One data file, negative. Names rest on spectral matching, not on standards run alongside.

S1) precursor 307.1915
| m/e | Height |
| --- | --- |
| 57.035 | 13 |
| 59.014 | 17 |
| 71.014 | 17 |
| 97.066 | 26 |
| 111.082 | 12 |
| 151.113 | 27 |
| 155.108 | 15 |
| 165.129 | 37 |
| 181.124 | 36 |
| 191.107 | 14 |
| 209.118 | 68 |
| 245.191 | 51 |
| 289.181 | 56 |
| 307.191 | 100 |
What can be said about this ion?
Composition C18H27O4-; not identified further. (p = 1.00). Collision energy 27.5.
Peak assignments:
  m/z 57.035 C3H5O-
  m/z 59.014 C2H3O2-
  m/z 71.014 C3H3O2-
  m/z 97.066 C6H9O-
  m/z 111.082 C7H11O-
  m/z 151.113 C10H15O-
  m/z 155.108 C9H15O2-
  m/z 165.129 C11H17O-
  m/z 181.124 C11H17O2-
  m/z 191.107 C12H15O2-
  m/z 209.118 C12H17O3- (loss of C6H10O)
  m/z 245.191 C17H25O- (loss of CH2O3)
  m/z 289.181 C18H25O3- (loss of H2O)
  m/z 307.191 C18H27O4- (precursor)

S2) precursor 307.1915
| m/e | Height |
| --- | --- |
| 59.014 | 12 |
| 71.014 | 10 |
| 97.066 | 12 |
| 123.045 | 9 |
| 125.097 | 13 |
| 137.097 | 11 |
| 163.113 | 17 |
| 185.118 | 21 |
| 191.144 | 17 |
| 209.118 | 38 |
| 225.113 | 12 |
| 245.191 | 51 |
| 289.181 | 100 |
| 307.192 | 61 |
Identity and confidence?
Composition C18H27O4-; not identified further. (p = 1.00). Collision energy 27.5.
Peak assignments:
  m/z 59.014 C2H3O2-
  m/z 71.014 C3H3O2-
  m/z 97.066 C6H9O-
  m/z 123.045 C7H7O2-
  m/z 125.097 C8H13O-
  m/z 137.097 C9H13O-
  m/z 163.113 C11H15O-
  m/z 185.118 C10H17O3-
  m/z 191.144 C13H19O-
  m/z 209.118 C12H17O3- (loss of C6H10O)
  m/z 225.113 C12H17O4- (loss of C6H10)
  m/z 245.191 C17H25O- (loss of CH2O3)
  m/z 289.181 C18H25O3- (loss of H2O)
  m/z 307.192 C18H27O4- (precursor)

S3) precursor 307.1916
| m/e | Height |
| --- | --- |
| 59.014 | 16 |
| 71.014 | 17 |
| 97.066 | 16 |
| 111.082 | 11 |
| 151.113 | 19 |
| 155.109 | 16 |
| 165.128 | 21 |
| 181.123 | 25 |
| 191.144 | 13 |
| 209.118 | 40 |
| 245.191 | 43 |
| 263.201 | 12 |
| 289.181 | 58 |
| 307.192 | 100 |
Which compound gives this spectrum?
Composition C18H27O4-; not identified further. (p = 1.00). Collision energy 27.5.
Peak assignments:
  m/z 59.014 C2H3O2-
  m/z 71.014 C3H3O2-
  m/z 97.066 C6H9O-
  m/z 111.082 C7H11O-
  m/z 151.113 C10H15O-
  m/z 155.109 C9H15O2-
  m/z 165.128 C11H17O-
  m/z 181.123 C11H17O2-
  m/z 191.144 C13H19O-
  m/z 209.118 C12H17O3- (loss of C6H10O)
  m/z 245.191 C17H25O- (loss of CH2O3)
  m/z 263.201 C17H27O2- (loss of CO2)
  m/z 289.181 C18H25O3- (loss of H2O)
  m/z 307.192 C18H27O4- (precursor)

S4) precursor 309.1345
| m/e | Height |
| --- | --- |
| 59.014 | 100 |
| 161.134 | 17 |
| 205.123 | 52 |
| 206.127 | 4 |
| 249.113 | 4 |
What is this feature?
Likely formula C16H22O6 ([M-H]-, ion C16H21O6-). (p = 0.99). Collision energy 27.5.
Peak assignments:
  m/z 59.014 C2H3O2-
  m/z 161.134 C12H17-
  m/z 205.123 C13H17O2-
  m/z 249.113 C14H17O4- (loss of C2H4O2)

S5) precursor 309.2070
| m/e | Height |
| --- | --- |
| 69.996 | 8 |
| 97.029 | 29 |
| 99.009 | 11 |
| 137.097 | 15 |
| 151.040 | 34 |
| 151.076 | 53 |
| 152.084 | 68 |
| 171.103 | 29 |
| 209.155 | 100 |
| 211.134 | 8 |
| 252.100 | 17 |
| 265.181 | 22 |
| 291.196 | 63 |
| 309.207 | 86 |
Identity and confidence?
Composition C18H29O4-; not identified further. (p = 1.00). Collision energy 27.5.
Peak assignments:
  m/z 97.029 C5H5O2-
  m/z 99.009 C4H3O3-
  m/z 137.097 C9H13O-
  m/z 151.040 C8H7O3-
  m/z 151.076 C9H11O2-
  m/z 152.084 C9H12O2-•
  m/z 171.103 C9H15O3-
  m/z 209.155 C13H21O2-
  m/z 211.134 C12H19O3- (loss of C6H10O)
  m/z 265.181 C16H25O3- (loss of C2H4O)
  m/z 291.196 C18H27O3- (loss of H2O)
  m/z 309.207 C18H29O4- (precursor)

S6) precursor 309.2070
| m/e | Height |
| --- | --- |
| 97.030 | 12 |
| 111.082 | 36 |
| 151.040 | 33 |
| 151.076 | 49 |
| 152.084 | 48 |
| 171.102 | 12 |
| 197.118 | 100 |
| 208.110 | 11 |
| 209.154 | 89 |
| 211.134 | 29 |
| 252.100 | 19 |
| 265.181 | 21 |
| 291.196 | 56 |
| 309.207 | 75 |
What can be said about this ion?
Composition C18H29O4-; not identified further. (p = 1.00). Collision energy 27.5.
Peak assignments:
  m/z 97.030 C5H5O2-
  m/z 111.082 C7H11O-
  m/z 151.040 C8H7O3-
  m/z 151.076 C9H11O2-
  m/z 152.084 C9H12O2-•
  m/z 171.102 C9H15O3-
  m/z 197.118 C11H17O3-
  m/z 208.110 C12H16O3-•
  m/z 209.154 C13H21O2-
  m/z 211.134 C12H19O3- (loss of C6H10O)
  m/z 265.181 C16H25O3- (loss of C2H4O)
  m/z 291.196 C18H27O3- (loss of H2O)
  m/z 309.207 C18H29O4- (precursor)

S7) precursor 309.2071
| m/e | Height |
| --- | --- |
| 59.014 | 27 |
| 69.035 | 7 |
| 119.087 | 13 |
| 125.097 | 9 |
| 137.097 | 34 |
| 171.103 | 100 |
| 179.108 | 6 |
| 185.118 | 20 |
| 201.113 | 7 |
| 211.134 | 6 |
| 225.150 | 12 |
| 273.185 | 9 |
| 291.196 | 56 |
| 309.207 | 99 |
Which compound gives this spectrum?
Composition C18H29O4-; not identified further. (p = 1.00). Collision energy 27.5.
Peak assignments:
  m/z 59.014 C2H3O2-
  m/z 69.035 C4H5O-
  m/z 119.087 C9H11-
  m/z 125.097 C8H13O-
  m/z 137.097 C9H13O-
  m/z 171.103 C9H15O3-
  m/z 179.108 C11H15O2-
  m/z 185.118 C10H17O3-
  m/z 201.113 C10H17O4-
  m/z 211.134 C12H19O3- (loss of C6H10O)
  m/z 225.150 C13H21O3- (loss of C5H8O)
  m/z 291.196 C18H27O3- (loss of H2O)
  m/z 309.207 C18H29O4- (precursor)

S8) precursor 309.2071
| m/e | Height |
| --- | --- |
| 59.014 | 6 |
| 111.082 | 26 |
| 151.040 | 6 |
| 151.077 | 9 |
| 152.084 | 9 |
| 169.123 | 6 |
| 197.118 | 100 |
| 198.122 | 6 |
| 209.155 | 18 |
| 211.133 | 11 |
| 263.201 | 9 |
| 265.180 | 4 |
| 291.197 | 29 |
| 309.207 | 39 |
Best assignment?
Composition C18H29O4-; not identified further. (p = 1.00). Collision energy 27.5.
Peak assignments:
  m/z 59.014 C2H3O2-
  m/z 111.082 C7H11O-
  m/z 151.040 C8H7O3-
  m/z 151.077 C9H11O2-
  m/z 169.123 C10H17O2-
  m/z 197.118 C11H17O3-
  m/z 209.155 C13H21O2-
  m/z 211.133 C12H19O3- (loss of C6H10O)
  m/z 265.180 C16H25O3- (loss of C2H4O)
  m/z 291.197 C18H27O3- (loss of H2O)
  m/z 309.207 C18H29O4- (precursor)

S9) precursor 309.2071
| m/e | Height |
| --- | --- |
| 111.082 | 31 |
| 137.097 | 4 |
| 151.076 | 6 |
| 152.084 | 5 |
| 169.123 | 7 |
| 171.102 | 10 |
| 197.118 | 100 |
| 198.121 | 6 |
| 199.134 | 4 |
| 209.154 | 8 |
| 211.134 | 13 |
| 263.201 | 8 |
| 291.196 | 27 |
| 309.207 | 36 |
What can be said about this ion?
Composition C18H29O4-; not identified further. (p = 1.00). Collision energy 27.5.
Peak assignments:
  m/z 111.082 C7H11O-
  m/z 137.097 C9H13O-
  m/z 151.076 C9H11O2-
  m/z 169.123 C10H17O2-
  m/z 171.102 C9H15O3-
  m/z 197.118 C11H17O3-
  m/z 199.134 C11H19O3-
  m/z 209.154 C13H21O2-
  m/z 211.134 C12H19O3- (loss of C6H10O)
  m/z 291.196 C18H27O3- (loss of H2O)
  m/z 309.207 C18H29O4- (precursor)

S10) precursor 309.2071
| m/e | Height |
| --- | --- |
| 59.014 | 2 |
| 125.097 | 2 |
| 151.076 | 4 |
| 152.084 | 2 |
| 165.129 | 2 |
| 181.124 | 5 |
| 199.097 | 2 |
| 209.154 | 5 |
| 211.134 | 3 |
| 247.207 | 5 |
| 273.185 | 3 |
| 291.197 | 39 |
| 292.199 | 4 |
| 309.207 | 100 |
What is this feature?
Composition C18H29O4-; not identified further. (p = 1.00). Collision energy 27.5.
Peak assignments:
  m/z 59.014 C2H3O2-
  m/z 125.097 C8H13O-
  m/z 151.076 C9H11O2-
  m/z 165.129 C11H17O-
  m/z 181.124 C11H17O2-
  m/z 199.097 C10H15O4-
  m/z 209.154 C13H21O2-
  m/z 211.134 C12H19O3- (loss of C6H10O)
  m/z 247.207 C17H27O- (loss of CH2O3)
  m/z 291.197 C18H27O3- (loss of H2O)
  m/z 309.207 C18H29O4- (precursor)

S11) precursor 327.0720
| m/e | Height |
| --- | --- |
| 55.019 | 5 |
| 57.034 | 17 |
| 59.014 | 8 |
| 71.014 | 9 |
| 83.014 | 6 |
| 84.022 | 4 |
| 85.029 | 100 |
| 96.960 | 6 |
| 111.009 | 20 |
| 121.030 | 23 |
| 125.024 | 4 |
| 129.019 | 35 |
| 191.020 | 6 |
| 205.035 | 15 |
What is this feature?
Likely formula C14H16O9 ([M-H]-, ion C14H15O9-). (p = 0.96). Collision energy 27.5.
Peak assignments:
  m/z 55.019 C3H3O-
  m/z 57.034 C3H5O-
  m/z 59.014 C2H3O2-
  m/z 71.014 C3H3O2-
  m/z 83.014 C4H3O2-
  m/z 85.029 C4H5O2-
  m/z 111.009 C5H3O3-
  m/z 121.030 C7H5O2-
  m/z 125.024 C6H5O3-
  m/z 129.019 C5H5O4-
  m/z 191.020 C6H7O7-
  m/z 205.035 C7H9O7-

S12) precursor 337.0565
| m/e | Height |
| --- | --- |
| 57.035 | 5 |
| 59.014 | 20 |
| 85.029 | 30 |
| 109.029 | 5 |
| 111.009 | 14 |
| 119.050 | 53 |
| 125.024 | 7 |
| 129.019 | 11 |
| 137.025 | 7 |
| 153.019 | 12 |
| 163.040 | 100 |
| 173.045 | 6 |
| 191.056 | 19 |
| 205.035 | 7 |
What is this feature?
Likely formula C15H14O9 ([M-H]-, ion C15H13O9-). (p = 1.00). Collision energy 27.5.
Peak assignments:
  m/z 57.035 C3H5O-
  m/z 59.014 C2H3O2-
  m/z 85.029 C4H5O2-
  m/z 109.029 C6H5O2-
  m/z 111.009 C5H3O3-
  m/z 119.050 C8H7O-
  m/z 125.024 C6H5O3-
  m/z 129.019 C5H5O4-
  m/z 137.025 C7H5O3-
  m/z 153.019 C7H5O4-
  m/z 163.040 C9H7O3-
  m/z 173.045 C7H9O5-
  m/z 205.035 C7H9O7-
Structure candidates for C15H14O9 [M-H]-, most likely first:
  O=C(O)CC(CC(=O)O)(OC(=O)C=Cc1ccc(O)cc1)C(=O)O (in silico): 7%
  O=C(O)CC(C(=O)O)C(OC(=O)C=Cc1ccc(O)cc1)C(=O)O: 5%
  other: 88%

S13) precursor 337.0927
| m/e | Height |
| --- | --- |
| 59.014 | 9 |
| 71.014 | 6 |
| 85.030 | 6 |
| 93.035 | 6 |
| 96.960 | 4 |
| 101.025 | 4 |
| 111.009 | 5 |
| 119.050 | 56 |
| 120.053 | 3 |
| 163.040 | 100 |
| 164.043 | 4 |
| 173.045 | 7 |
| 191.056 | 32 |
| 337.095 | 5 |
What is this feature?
C16H18O8, seen as [M-H]-. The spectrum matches 1,3,4-trihydroxy-5-[(E)-3-(4-hydroxyphenyl)prop-2-enoyl]oxycyclohexane-1-carboxylic acid, O=C(C=Cc1ccc(O)cc1)OC1CC(O)(C(=O)O)CC(O)C1O (MSI level 2). (Organic oxygen compounds > Organooxygen compounds). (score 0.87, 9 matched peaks). Collision energy 27.5.
Peak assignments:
  m/z 93.035 C6H5O-
  m/z 119.050 C8H7O-
  m/z 163.040 C9H7O3- coumarate
  m/z 173.045 C7H9O5-
  m/z 191.056 C7H11O6- quinate
  m/z 337.095 C16H17O8- (precursor)

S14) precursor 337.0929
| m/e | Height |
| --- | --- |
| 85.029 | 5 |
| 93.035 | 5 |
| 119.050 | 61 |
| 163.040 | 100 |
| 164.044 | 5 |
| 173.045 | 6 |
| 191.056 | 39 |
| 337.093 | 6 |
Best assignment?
Neutral formula C16H18O8 ([M-H]-); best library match 1,3,4-trihydroxy-5-[(E)-3-(4-hydroxyphenyl)prop-2-enoyl]oxycyclohexane-1-carboxylic acid, SMILES C1C(O)C(O)C(OC(=O)C=Cc2ccc(O)cc2)CC1(O)C(=O)O. (Organic oxygen compounds > Organooxygen compounds). Collision energy 27.5.
Peak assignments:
  m/z 93.035 C6H5O-
  m/z 119.050 C8H7O-
  m/z 163.040 C9H7O3- coumarate
  m/z 173.045 C7H9O5-
  m/z 191.056 C7H11O6- quinate
  m/z 337.093 C16H17O8- (precursor)

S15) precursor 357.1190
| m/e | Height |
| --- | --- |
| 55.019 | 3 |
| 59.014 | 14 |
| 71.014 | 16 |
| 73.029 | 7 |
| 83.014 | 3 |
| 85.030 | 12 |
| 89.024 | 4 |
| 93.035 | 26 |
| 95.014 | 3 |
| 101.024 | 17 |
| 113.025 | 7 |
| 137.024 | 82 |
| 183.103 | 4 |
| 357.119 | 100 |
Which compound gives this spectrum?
Likely formula C16H22O9 ([M-H]-, ion C16H21O9-). (p = 1.00). Collision energy 27.5.
Peak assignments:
  m/z 59.014 C2H3O2-
  m/z 71.014 C3H3O2-
  m/z 73.029 C3H5O2-
  m/z 85.030 C4H5O2-
  m/z 89.024 C3H5O3-
  m/z 93.035 C6H5O-
  m/z 101.024 C4H5O3-
  m/z 113.025 C5H5O3-
  m/z 137.024 C7H5O3-
  m/z 183.103 C10H15O3-
  m/z 357.119 C16H21O9- (precursor)

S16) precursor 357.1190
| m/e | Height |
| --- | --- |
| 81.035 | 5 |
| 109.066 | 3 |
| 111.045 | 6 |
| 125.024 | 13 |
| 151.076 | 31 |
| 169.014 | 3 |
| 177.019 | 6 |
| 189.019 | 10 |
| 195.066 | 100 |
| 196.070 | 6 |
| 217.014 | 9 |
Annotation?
Likely formula C16H22O9 ([M-H]-, ion C16H21O9-). Likely class: Organooxygen compounds. (p = 0.96). Collision energy 27.5.
Peak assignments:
  m/z 81.035 C5H5O-
  m/z 111.045 C6H7O2-
  m/z 125.024 C6H5O3-
  m/z 151.076 C9H11O2-
  m/z 177.019 C9H5O4-
  m/z 195.066 C10H11O4-

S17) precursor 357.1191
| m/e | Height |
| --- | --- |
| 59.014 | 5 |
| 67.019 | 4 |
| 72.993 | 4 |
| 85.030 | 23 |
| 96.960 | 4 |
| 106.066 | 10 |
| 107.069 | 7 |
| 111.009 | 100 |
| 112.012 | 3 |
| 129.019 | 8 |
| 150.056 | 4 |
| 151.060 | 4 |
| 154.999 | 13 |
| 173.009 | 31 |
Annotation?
Likely formula C16H22O9 ([M-H]-, ion C16H21O9-). (p = 0.97). Collision energy 27.5.
Peak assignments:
  m/z 59.014 C2H3O2-
  m/z 85.030 C4H5O2-
  m/z 111.009 C5H3O3-
  m/z 129.019 C5H5O4-
  m/z 173.009 C6H5O6-

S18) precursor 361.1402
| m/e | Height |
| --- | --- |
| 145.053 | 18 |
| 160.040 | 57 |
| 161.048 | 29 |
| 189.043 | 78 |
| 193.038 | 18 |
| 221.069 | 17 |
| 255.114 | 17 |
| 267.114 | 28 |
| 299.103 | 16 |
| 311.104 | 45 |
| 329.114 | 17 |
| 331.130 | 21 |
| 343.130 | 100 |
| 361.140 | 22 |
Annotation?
Composition C18H21N2O6-; not identified further. (p = 0.93). Collision energy 27.5.
Peak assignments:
  m/z 145.053 C9H7NO-•
  m/z 160.040 C9H6NO2-
  m/z 161.048 C9H7NO2-•
  m/z 189.043 C10H7NO3-•
  m/z 193.038 C9H7NO4-•
  m/z 221.069 C11H11NO4-•
  m/z 255.114 C15H15N2O2-
  m/z 267.114 C16H15N2O2- (loss of C2H6O4)
  m/z 299.103 C16H15N2O4- (loss of C2H6O2)
  m/z 311.104 C17H15N2O4- (loss of CH6O2)
  m/z 329.114 C17H17N2O5- (loss of CH4O)
  m/z 331.130 C17H19N2O5- (loss of CH2O)
  m/z 343.130 C18H19N2O5- (loss of H2O)
  m/z 361.140 C18H21N2O6- (precursor)

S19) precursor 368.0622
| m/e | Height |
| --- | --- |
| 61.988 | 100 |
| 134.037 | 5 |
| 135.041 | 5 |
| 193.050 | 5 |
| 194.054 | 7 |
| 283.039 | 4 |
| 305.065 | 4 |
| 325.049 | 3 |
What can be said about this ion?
Unknown. Collision energy 27.5.

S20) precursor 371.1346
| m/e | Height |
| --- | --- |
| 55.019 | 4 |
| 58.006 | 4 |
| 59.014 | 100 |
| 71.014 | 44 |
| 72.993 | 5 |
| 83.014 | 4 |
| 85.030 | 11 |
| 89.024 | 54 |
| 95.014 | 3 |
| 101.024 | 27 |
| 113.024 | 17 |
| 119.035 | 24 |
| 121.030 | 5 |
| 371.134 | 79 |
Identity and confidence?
Likely formula C17H24O9 ([M-H]-, ion C17H23O9-). (p = 0.99). Collision energy 27.5.
Peak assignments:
  m/z 59.014 C2H3O2-
  m/z 71.014 C3H3O2-
  m/z 72.993 C2HO3-
  m/z 85.030 C4H5O2-
  m/z 89.024 C3H5O3-
  m/z 101.024 C4H5O3-
  m/z 113.024 C5H5O3-
  m/z 119.035 C4H7O4-
  m/z 121.030 C7H5O2-
  m/z 371.134 C17H23O9- (precursor)

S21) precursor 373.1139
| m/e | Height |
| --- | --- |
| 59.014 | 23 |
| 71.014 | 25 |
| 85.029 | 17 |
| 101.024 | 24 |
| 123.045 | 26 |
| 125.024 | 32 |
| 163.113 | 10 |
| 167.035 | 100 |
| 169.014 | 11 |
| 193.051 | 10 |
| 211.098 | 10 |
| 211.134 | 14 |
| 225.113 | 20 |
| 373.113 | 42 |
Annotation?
Likely formula C16H22O10 ([M-H]-, ion C16H21O10-). (p = 0.92). Collision energy 27.5.
Peak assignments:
  m/z 59.014 C2H3O2-
  m/z 71.014 C3H3O2-
  m/z 85.029 C4H5O2-
  m/z 101.024 C4H5O3-
  m/z 123.045 C7H7O2-
  m/z 125.024 C6H5O3-
  m/z 163.113 C11H15O-
  m/z 167.035 C8H7O4-
  m/z 169.014 C7H5O5-
  m/z 193.051 C10H9O4-
  m/z 211.098 C11H15O4-
  m/z 211.134 C12H19O3-
  m/z 225.113 C12H17O4-
  m/z 373.113 C16H21O10- (precursor)
Structure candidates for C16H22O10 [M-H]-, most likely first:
  CC(=O)c1c(O)cc(O)cc1OCCOC1OC(CO)C(O)C(O)C1O (in silico): 7%
  CC(C)OC1OC(COC(=O)c2cc(O)c(O)c(O)c2)C(O)C(O)C1O: 3%
  other: 90%

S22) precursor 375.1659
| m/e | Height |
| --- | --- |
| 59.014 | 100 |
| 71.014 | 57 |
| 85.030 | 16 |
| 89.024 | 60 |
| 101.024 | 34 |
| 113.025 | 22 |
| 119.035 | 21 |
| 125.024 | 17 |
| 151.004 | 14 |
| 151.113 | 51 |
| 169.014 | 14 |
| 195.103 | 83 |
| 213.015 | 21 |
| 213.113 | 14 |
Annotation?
Likely formula C17H28O9 ([M-H]-, ion C17H27O9-). (p = 0.95). Collision energy 27.5.
Peak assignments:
  m/z 59.014 C2H3O2-
  m/z 71.014 C3H3O2-
  m/z 85.030 C4H5O2-
  m/z 89.024 C3H5O3-
  m/z 101.024 C4H5O3-
  m/z 113.025 C5H5O3-
  m/z 119.035 C4H7O4-
  m/z 125.024 C6H5O3-
  m/z 151.113 C10H15O-
  m/z 169.014 C7H5O5-
  m/z 195.103 C11H15O3-
  m/z 213.113 C11H17O4-

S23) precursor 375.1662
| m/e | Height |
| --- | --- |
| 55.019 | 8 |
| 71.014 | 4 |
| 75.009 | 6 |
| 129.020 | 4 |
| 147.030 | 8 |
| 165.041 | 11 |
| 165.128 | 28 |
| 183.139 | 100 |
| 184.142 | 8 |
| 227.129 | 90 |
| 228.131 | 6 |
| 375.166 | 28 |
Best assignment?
Likely formula C17H28O9 ([M-H]-, ion C17H27O9-). (p = 0.99). Collision energy 27.5.
Peak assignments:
  m/z 55.019 C3H3O-
  m/z 75.009 C2H3O3-
  m/z 147.030 C5H7O5-
  m/z 165.041 C5H9O6-
  m/z 165.128 C11H17O-
  m/z 183.139 C11H19O2-
  m/z 227.129 C12H19O4-
  m/z 375.166 C17H27O9- (precursor)

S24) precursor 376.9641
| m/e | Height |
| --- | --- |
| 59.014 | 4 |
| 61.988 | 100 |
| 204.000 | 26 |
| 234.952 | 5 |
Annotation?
No annotation. Collision energy 27.5.

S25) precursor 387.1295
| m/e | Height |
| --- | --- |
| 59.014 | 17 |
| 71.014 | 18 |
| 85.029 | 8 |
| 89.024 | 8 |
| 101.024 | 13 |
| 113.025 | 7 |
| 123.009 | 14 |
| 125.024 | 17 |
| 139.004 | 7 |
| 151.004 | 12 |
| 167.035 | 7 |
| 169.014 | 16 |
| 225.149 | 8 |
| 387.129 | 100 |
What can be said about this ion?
Likely formula C17H24O10 ([M-H]-, ion C17H23O10-). (p = 0.98). Collision energy 27.5.
Peak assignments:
  m/z 59.014 C2H3O2-
  m/z 71.014 C3H3O2-
  m/z 85.029 C4H5O2-
  m/z 89.024 C3H5O3-
  m/z 101.024 C4H5O3-
  m/z 113.025 C5H5O3-
  m/z 125.024 C6H5O3-
  m/z 167.035 C8H7O4-
  m/z 169.014 C7H5O5-
  m/z 225.149 C13H21O3-
  m/z 387.129 C17H23O10- (precursor)

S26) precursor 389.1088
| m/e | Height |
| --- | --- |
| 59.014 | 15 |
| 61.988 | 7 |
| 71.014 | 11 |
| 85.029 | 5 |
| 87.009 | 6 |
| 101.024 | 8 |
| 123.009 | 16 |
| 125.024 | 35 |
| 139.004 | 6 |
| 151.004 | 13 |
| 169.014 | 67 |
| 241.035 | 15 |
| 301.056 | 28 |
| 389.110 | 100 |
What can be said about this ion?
Composition C16H21O11-; not identified further. (p = 1.00). Collision energy 27.5.
Peak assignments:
  m/z 59.014 C2H3O2-
  m/z 71.014 C3H3O2-
  m/z 85.029 C4H5O2-
  m/z 87.009 C3H3O3-
  m/z 101.024 C4H5O3-
  m/z 125.024 C6H5O3-
  m/z 169.014 C7H5O5-
  m/z 241.035 C10H9O7-
  m/z 301.056 C12H13O9- (loss of C4H8O2)
  m/z 389.110 C16H21O11- (precursor)

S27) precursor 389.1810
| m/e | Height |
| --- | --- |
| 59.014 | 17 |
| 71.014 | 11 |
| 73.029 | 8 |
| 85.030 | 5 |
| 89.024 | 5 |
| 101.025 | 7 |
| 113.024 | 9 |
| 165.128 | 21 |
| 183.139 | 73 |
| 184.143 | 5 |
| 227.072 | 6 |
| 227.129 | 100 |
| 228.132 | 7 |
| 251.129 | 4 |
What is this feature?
Likely formula C18H30O9 ([M-H]-, ion C18H29O9-). (p = 0.98). Collision energy 27.5.
Peak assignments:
  m/z 59.014 C2H3O2-
  m/z 71.014 C3H3O2-
  m/z 73.029 C3H5O2-
  m/z 85.030 C4H5O2-
  m/z 89.024 C3H5O3-
  m/z 101.025 C4H5O3-
  m/z 113.024 C5H5O3-
  m/z 165.128 C11H17O-
  m/z 183.139 C11H19O2-
  m/z 227.129 C12H19O4-
  m/z 251.129 C14H19O4-

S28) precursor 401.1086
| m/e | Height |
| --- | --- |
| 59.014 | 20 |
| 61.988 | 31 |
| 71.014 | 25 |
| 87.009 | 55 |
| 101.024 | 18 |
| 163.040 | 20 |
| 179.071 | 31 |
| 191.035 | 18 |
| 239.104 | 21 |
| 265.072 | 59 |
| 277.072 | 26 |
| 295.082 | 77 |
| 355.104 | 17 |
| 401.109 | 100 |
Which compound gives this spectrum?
Composition C17H21O11-; not identified further. (p = 0.98). Collision energy 27.5.
Peak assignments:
  m/z 59.014 C2H3O2-
  m/z 71.014 C3H3O2-
  m/z 87.009 C3H3O3-
  m/z 101.024 C4H5O3-
  m/z 163.040 C9H7O3-
  m/z 179.071 C10H11O3-
  m/z 191.035 C10H7O4-
  m/z 265.072 C13H13O6-
  m/z 277.072 C14H13O6-
  m/z 295.082 C14H15O7-
  m/z 355.104 C16H19O9- (loss of CH2O2)
  m/z 401.109 C17H21O11- (precursor)

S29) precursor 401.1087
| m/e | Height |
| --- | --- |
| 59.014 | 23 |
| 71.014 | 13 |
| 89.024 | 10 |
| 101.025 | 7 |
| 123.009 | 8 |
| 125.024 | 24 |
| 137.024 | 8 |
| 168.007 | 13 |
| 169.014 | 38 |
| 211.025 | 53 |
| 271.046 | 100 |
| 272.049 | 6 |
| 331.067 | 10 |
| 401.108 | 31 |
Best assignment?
Best ion formula, uncertain: C17H21O11-. (p = 0.90). Collision energy 27.5.
Peak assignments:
  m/z 59.014 C2H3O2-
  m/z 71.014 C3H3O2-
  m/z 89.024 C3H5O3-
  m/z 101.025 C4H5O3-
  m/z 125.024 C6H5O3-
  m/z 137.024 C7H5O3-
  m/z 168.007 C7H4O5-•
  m/z 169.014 C7H5O5-
  m/z 211.025 C9H7O6-
  m/z 271.046 C11H11O8-
  m/z 331.067 C13H15O10- (loss of C4H6O)
  m/z 401.108 C17H21O11- (precursor)

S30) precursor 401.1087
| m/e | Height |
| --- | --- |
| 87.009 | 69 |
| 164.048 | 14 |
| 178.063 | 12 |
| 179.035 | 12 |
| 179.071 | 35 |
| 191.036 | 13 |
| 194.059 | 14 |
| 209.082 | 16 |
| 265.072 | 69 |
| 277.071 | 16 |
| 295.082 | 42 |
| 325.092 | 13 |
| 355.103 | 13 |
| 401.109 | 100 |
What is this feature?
Composition C17H21O11-; not identified further. (p = 0.98). Collision energy 27.5.
Peak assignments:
  m/z 87.009 C3H3O3-
  m/z 164.048 C9H8O3-•
  m/z 178.063 C10H10O3-•
  m/z 179.035 C9H7O4-
  m/z 179.071 C10H11O3-
  m/z 191.036 C10H7O4-
  m/z 194.059 C10H10O4-•
  m/z 209.082 C11H13O4-
  m/z 265.072 C13H13O6-
  m/z 295.082 C14H15O7-
  m/z 325.092 C15H17O8- (loss of C2H4O3)
  m/z 401.109 C17H21O11- (precursor)

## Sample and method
Species named by the depositors: Calliandra haematocephala
Mass spectrometer: Q Exactive
Project: Reference metabolome of Calliandra haematocephala, several tissues, redundant spectra removed
